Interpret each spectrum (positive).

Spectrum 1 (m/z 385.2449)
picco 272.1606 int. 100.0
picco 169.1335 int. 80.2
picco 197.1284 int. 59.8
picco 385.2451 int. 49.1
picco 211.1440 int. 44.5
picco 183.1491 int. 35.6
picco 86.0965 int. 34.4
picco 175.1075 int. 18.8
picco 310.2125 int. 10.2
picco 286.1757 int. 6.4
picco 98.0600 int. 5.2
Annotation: Ion C18H33N4O5+, likely [M+H]+ of C18H32N4O5; structure open. Likely class: Polypeptides. (p = 1.00). Elutes at 2.9 min.
Peaks: m/z 86.0965 C5H12N+; m/z 98.0600 C5H8NO+; m/z 169.1335 C9H17N2O+; m/z 175.1075 C7H15N2O3+; m/z 183.1491 C10H19N2O+; m/z 197.1284 C10H17N2O2+; m/z 211.1440 C11H19N2O2+; m/z 272.1606 C12H22N3O4+; m/z 286.1757 C13H24N3O4+ (C5H9NO lost); m/z 310.2125 C16H28N3O3+ (C2H5NO2 lost); m/z 385.2451 C18H33N4O5+ (precursor)
Ranked candidates for C18H32N4O5 [M+H]+: CCC(C)C(N)C(=O)N1CCCC1C(=O)NC(C(=O)NCC(=O)O)C(C)C (in silico), p=0.07; CC(C)CC(N)C(=O)N1CCCC1C(=O)NC(C(=O)NCC(=O)O)C(C)C (in silico), p=0.04; something else, p=0.89

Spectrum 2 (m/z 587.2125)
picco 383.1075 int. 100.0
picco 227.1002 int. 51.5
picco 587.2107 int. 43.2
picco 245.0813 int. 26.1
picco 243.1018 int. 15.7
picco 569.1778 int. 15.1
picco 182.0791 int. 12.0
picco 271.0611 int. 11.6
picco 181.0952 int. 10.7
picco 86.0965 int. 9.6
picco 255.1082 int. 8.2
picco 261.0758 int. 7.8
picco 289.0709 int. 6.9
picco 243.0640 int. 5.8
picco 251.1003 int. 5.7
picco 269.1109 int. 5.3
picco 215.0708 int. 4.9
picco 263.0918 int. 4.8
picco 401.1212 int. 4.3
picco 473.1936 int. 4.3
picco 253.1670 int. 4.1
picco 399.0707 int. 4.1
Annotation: Unknown. Elutes at 2.9 min.

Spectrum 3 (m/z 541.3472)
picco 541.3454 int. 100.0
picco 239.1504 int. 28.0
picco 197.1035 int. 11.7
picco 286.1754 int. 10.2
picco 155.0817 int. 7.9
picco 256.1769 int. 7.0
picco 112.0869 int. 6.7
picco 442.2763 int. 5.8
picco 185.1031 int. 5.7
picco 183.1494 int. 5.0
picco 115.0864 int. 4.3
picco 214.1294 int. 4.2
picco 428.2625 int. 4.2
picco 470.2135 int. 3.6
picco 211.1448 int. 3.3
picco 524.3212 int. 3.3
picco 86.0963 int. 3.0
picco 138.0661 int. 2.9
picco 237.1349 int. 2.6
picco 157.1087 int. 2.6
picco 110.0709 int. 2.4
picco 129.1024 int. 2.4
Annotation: The ion is best explained as C24H45N8O6+. Elutes at 2.9 min.
Peaks: m/z 86.0963 C5H12N+; m/z 110.0709 C5H8N3+; m/z 112.0869 C5H10N3+; m/z 115.0864 C5H11N2O+; m/z 129.1024 C6H13N2O+; m/z 138.0661 C6H8N3O+; m/z 155.0817 C7H11N2O2+; m/z 157.1087 C6H13N4O+; m/z 183.1494 C10H19N2O+; m/z 185.1031 C7H13N4O2+; m/z 197.1035 C8H13N4O2+; m/z 211.1448 C11H19N2O2+; m/z 214.1294 C8H16N5O2+; m/z 237.1349 C11H17N4O2+; m/z 239.1504 C11H19N4O2+; m/z 256.1769 C11H22N5O2+; m/z 286.1754 C13H24N3O4+; m/z 428.2625 C18H34N7O5+; m/z 442.2763 C19H36N7O5+ (C5H9NO lost); m/z 541.3454 C24H45N8O6+ (precursor)

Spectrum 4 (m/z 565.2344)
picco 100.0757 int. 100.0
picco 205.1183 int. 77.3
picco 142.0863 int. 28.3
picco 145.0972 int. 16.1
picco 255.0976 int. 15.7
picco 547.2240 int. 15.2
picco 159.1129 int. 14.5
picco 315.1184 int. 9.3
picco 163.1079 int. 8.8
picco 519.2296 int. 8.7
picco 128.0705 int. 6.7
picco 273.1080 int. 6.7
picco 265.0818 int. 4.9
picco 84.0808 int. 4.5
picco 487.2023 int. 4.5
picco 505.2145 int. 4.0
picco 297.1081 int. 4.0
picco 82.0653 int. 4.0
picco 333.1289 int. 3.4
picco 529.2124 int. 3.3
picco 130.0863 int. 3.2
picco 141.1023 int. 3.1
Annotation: Level 2: Aerobactin | C22H36N4O13 | [M+H]+ | CC(=O)N(O)CCCCC(NC(=O)CC(O)(CC(=O)NC(CCCCN(O)C(C)=O)C(=O)O)C(=O)O)C(=O)O. Belongs to Organic acids and derivatives > Carboxylic acids and derivatives. Elutes at 2.9 min.
Peaks: m/z 82.0653 C5H8N+; m/z 84.0808 C5H10N+; m/z 100.0757 C5H10NO+; m/z 128.0705 C6H10NO2+; m/z 130.0863 C6H12NO2+ (piece *CCCCN(O)C(C)=O); m/z 141.1023 C7H13N2O+; m/z 142.0863 C7H12NO2+; m/z 145.0972 C6H13N2O2+; m/z 159.1129 C7H15N2O2+; m/z 163.1079 C6H15N2O3+; m/z 205.1183 C8H17N2O4+ (piece *NC(CCCCN(O)C(C)=O)C(=O)O); m/z 255.0976 C11H15N2O5+; m/z 265.0818 C12H13N2O5+; m/z 273.1080 C11H17N2O6+; m/z 297.1081 C13H17N2O6+; m/z 315.1184 C13H19N2O7+; m/z 333.1289 C13H21N2O8+ (piece *CC(O)(CC(=O)NC(CCCCN(O)C(C)=O)C(=O)O)C(=O)O); m/z 487.2023 C20H31N4O10+ (C2H6O3 lost); m/z 505.2145 C20H33N4O11+ (C2H4O2 lost); m/z 519.2296 C21H35N4O11+ (CH2O2 lost); m/z 547.2240 C22H35N4O12+ (H2O lost)

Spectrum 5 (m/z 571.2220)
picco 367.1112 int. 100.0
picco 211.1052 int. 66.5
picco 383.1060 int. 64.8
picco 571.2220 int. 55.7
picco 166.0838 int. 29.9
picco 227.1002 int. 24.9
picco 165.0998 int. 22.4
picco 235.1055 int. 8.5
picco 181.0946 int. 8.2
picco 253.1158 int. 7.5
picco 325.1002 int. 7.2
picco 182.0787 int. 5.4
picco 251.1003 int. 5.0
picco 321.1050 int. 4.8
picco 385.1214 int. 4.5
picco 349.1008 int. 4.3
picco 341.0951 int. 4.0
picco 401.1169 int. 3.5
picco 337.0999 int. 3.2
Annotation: Ion C22H36N4NaO12+, likely [M+Na]+ of C22H36N4O12; structure open. Likely class: Carboxylic acids and derivatives. Another ion of the same compound would help confirm this. (p = 0.93). Elutes at 2.9 min.
Peaks: m/z 165.0998 C7H14N2NaO+; m/z 166.0838 C7H13NNaO2+; m/z 181.0946 C7H14N2NaO2+; m/z 182.0787 C7H13NNaO3+; m/z 211.1052 C8H16N2NaO3+; m/z 227.1002 C8H16N2NaO4+; m/z 235.1055 C10H16N2NaO3+; m/z 251.1003 C10H16N2NaO4+; m/z 253.1158 C10H18N2NaO4+; m/z 325.1002 C12H18N2NaO7+; m/z 349.1008 C14H18N2NaO7+; m/z 367.1112 C14H20N2NaO8+; m/z 383.1060 C14H20N2NaO9+; m/z 571.2220 C22H36N4NaO12+ (precursor)

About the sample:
Species: Escherichia coli
MS platform: Q Exactive
Preparation in this study: Extracts of bacterial cultures analysed by LC-MS/MS on a Q Exactive for feature-based molecular networking.
Strain: Nissle
Project: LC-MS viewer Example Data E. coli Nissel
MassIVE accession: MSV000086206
